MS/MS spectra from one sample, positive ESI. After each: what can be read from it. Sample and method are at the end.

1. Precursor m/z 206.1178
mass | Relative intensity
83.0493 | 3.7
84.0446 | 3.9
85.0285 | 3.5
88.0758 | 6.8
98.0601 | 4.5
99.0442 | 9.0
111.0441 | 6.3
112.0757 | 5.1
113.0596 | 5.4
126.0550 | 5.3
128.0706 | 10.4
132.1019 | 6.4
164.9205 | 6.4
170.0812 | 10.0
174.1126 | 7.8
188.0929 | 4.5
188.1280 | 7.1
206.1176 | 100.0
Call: Ion formula C12H16NO2+; adduct and structure open. RT = 0.8 min.
Annotated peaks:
  206.1176 precursor
  128.0706 C6H10NO2+ loss of C6H6
  126.0550 C6H8NO2+ loss of C6H8
  113.0596 C6H9O2+ loss of C6H7N
  112.0757 C6H10NO+ loss of C6H6O
  111.0441 C6H7O2+ loss of C6H9N
  99.0442 C5H7O2+
  98.0601 C5H8NO+
  88.0758 C4H10NO+
  85.0285 C4H5O2+
  84.0446 C4H6NO+
  83.0493 C5H7O+

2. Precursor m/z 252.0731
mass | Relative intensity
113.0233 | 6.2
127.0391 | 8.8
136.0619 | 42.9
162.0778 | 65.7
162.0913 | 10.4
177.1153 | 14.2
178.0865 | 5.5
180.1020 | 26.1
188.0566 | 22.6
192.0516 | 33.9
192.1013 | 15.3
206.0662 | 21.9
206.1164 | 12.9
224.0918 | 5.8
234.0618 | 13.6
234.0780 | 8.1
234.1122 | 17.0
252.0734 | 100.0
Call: C9H10N5O4+; most likely C9H9N5O4 as [M+H]+. No structure assigned. Class: Carboxylic acids and derivatives. RT = 1.0 min.
Candidates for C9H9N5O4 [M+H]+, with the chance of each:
  2-(9H-purin-6-ylamino)butanedioic acid, O=C(O)CC(Nc1ncnc2[nH]cnc12)C(=O)O (0.16)
  other (0.84)
Annotated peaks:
  252.0734 precursor
  234.0618 C9H8N5O3+ loss of H2O
  192.0516 C7H6N5O2+ loss of C2H4O2
  188.0566 C8H6N5O+ loss of CH2O2 + H2O
  162.0778 C7H8N5+ loss of C2H2O4
  136.0619 C5H6N5+
  127.0391 C6H7O3+
  113.0233 C5H5O3+

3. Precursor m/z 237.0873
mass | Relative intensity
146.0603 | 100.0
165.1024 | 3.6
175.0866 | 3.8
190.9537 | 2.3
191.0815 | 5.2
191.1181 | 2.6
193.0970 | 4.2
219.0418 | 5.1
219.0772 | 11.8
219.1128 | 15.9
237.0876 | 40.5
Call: Ion formula C11H13N2O4+; adduct and structure open. RT = 1.0 min.
Candidates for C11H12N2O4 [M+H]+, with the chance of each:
  3-(3-hydroxy-2-oxo-2,3-dihydro-1H-indol-3-yl)-alanine, NC(CC1(O)C(=O)Nc2ccccc21)C(=O)O (0.34)
  O=C(O)C(Cc1c[nH]c2ccc(O)cc12)NO (0.06)
  Formylkynurenine, NC(CC(=O)c1ccccc1NC=O)C(=O)O (0.04)
  other (0.56)
Annotated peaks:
  237.0876 precursor
  219.0772 C11H11N2O3+ loss of H2O
  193.0970 C10H13N2O2+ loss of CO2
  191.0815 C10H11N2O2+ loss of CH2O2
  146.0603 C9H8NO+ loss of C2H5NO3

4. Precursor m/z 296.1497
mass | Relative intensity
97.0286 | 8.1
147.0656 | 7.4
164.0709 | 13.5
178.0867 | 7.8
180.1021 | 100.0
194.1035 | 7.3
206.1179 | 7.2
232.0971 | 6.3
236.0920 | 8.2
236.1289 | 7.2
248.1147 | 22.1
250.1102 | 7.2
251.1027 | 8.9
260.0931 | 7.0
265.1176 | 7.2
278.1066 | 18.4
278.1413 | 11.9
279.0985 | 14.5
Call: Ion formula C15H22NO5+; adduct and structure open. Another ion of the same compound would help confirm this. RT = 1.1 min.
Annotated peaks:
  236.1289 C13H18NO3+ loss of C2H4O2
  236.0920 C12H14NO4+ loss of C3H8O
  232.0971 C13H14NO3+ loss of C2H8O2
  206.1179 C12H16NO2+ loss of C3H6O3
  180.1021 C10H14NO2+
  178.0867 C10H12NO2+
  164.0709 C9H10NO2+
  147.0656 C6H11O4+
  97.0286 C5H5O2+

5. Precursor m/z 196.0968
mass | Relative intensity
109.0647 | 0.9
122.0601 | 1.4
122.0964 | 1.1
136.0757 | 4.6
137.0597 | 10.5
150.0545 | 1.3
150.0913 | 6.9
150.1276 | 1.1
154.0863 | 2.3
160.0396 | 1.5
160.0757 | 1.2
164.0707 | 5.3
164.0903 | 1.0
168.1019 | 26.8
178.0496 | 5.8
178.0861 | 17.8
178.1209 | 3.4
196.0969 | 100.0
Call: Ion formula C10H14NO3+; adduct and structure open. RT = 2.7 min.
Annotated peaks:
  196.0969 precursor
  178.0861 C10H12NO2+ loss of H2O
  168.1019 C9H14NO2+ loss of CO
  164.0707 C9H10NO2+ loss of CH4O
  160.0757 C10H10NO+ loss of 2 H2O
  154.0863 C8H12NO2+ loss of C2H2O
  150.0913 C9H12NO+ loss of CH2O2
  150.0545 C8H8NO2+ loss of C2H6O
  137.0597 C8H9O2+ loss of C2H5NO
  136.0757 C8H10NO+ loss of C2H4O2
  122.0601 C7H8NO+ loss of C3H6O2

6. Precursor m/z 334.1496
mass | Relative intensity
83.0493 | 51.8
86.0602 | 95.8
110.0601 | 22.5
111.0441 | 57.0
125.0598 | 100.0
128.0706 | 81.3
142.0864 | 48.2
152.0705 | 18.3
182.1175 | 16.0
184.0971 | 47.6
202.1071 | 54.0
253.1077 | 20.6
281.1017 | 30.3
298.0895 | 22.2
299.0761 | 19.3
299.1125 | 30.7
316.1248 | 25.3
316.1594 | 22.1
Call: Ion formula C14H24NO8+; adduct and structure open. RT = 2.8 min.
Annotated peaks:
  299.1125 C14H19O7+ loss of H2O + NH3
  281.1017 C14H17O6+ loss of 2 H2O + NH3
  253.1077 C13H17O5+ loss of CH7NO3
  202.1071 C9H16NO4+
  184.0971 C9H14NO3+
  182.1175 C10H16NO2+
  152.0705 C8H10NO2+
  125.0598 C7H9O2+
  111.0441 C6H7O2+
  83.0493 C5H7O+

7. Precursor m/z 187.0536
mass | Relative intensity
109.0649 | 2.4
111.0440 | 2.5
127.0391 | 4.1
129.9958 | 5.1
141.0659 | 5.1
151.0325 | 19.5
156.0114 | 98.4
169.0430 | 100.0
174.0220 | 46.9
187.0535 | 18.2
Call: C7H11N2O2S+; most likely C7H10N2O2S as [M+H]+. No structure assigned. Class: Azoles. RT = 2.8 min.
Candidates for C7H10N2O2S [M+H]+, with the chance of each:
  2-(1-hydroxyethyl)-N-methyl-1,3-thiazole-4-carboxamide, CNC(=O)c1csc(C(C)O)n1 (0.47)
  other (0.53)
Annotated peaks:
  187.0535 precursor
  169.0430 C7H9N2OS+ loss of H2O
  156.0114 C6H6NO2S+ loss of CH5N
  151.0325 C7H7N2S+ loss of 2 H2O
  141.0659 C6H9N2O2+ loss of CH2S
  129.9958 C4H4NO2S+ loss of C3H7N

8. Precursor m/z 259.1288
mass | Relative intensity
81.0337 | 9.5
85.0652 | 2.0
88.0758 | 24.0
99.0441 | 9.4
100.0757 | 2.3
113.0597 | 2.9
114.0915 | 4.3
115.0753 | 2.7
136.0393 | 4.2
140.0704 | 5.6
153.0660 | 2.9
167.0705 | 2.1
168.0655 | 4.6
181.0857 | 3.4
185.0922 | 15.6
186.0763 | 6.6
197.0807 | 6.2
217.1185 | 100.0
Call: C11H19N2O5+; most likely C11H18N2O5 as [M+H]+. No structure assigned. RT = 2.9 min.
Annotated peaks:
  217.1185 C9H17N2O4+ loss of C2H2O
  197.0807 C10H13O4+ loss of CH6N2O
  186.0763 C8H12NO4+ loss of C3H7NO
  185.0922 C8H13N2O3+ loss of C3H6O2
  168.0655 C8H10NO3+ loss of C3H9NO2
  140.0704 C7H10NO2+
  136.0393 C7H6NO2+
  114.0915 C6H12NO+
  99.0441 C5H7O2+
  88.0758 C4H10NO+
  81.0337 C5H5O+

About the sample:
Source given for the study: environmental samples
Acquired on: Q Exactive
Preparation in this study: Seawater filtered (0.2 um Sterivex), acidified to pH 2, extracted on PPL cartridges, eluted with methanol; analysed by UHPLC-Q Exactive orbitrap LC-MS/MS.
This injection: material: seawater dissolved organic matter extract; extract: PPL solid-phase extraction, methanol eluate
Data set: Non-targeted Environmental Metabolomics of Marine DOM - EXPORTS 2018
